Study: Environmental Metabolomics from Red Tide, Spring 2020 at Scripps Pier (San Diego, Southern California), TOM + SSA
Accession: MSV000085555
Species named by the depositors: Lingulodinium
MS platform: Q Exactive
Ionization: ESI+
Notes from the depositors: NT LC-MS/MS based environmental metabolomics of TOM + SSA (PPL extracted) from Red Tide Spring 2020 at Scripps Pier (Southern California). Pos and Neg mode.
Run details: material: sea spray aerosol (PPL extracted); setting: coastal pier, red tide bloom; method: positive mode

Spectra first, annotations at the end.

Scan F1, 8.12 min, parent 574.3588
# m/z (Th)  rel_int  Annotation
81.071  2
86.097  5  C5H12N+
104.107  100  C5H14NO+
109.065  2
123.081  2
132.102  22  C6H14NO2+
137.060  2
574.359  78  C29H52NO10+ precursor
Scan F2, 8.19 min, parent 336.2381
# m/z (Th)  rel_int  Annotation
79.055  5  C6H7+
81.071  10  C6H9+
83.050  6  C5H7O+
83.087  5  C6H11+
85.066  8  C5H9O+
93.070  9  C7H9+
95.050  6  C6H7O+
95.086  11  C7H11+
97.065  9  C6H9O+
99.045  13  C5H7O2+
101.061  5  C5H9O2+
107.086  13  C8H11+
109.066  8  C7H9O+
109.102  6  C8H13+
111.045  7  C6H7O2+
111.081  8  C7H11O+
111.117  98  C8H15+
113.060  7  C6H9O2+
119.086  5  C9H11+
123.081  8
125.096  8  C8H13O+
127.076  6  C7H11O2+
127.113  7  C8H15O+
129.128  100  C8H17O+
135.118  5  C10H15+
137.097  5  C9H13O+ (C7H21NO5 lost)
141.092  5  C8H13O2+ (C8H21NO4 lost)
215.164  42  C12H23O3+ (C4H11NO3 lost)
Scan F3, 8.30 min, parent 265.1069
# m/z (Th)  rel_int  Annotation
81.034  18  C5H5O+ (C9H12O4 lost)
81.071  28  C6H9+ (C8H8O5 lost)
83.050  39  C5H7O+ (C9H10O4 lost)
93.070  28  C7H9+ (C7H8O5 lost)
95.050  22  C6H7O+ (C8H10O4 lost)
95.086  30  C7H11+ (C7H6O5 lost)
105.070  19  C8H9+ (C6H8O5 lost)
107.086  28  C8H11+ (C6H6O5 lost)
109.065  34  C7H9O+ (C7H8O4 lost)
109.102  29  C8H13+ (C6H4O5 lost)
111.044  24  C6H7O2+ (C8H10O3 lost)
119.049  100  C8H7O+ (C6H10O4 lost)
119.086  19  C9H11+ (C5H6O5 lost)
121.102  32
123.081  31
129.055  34  C6H9O3+ (C8H8O2 lost)
133.101  26  C10H13+ (C4H4O5 lost)
137.096  20  C9H13O+ (C5H4O4 lost)
145.101  20  C11H13+ (C3H4O5 lost)
159.117  21  C12H15+ (C2H2O5 lost)
163.112  22  C11H15O+ (C3H2O4 lost)
177.127  20  C12H17O+ (C2O4 lost)
205.122  30
219.138  25
229.159  21
247.133  37
247.170  55
265.107  38  C14H17O5+ precursor

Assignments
F1 (574.3588): Ion C29H52NO10+; neutral C29H51NO10, RDBE 5; structure open.
F2 (336.2381): C16H34NO6+; most likely C16H30O6 as [M+NH4]+. No structure assigned.
F3 (265.1069): The ion is C14H17O5+.
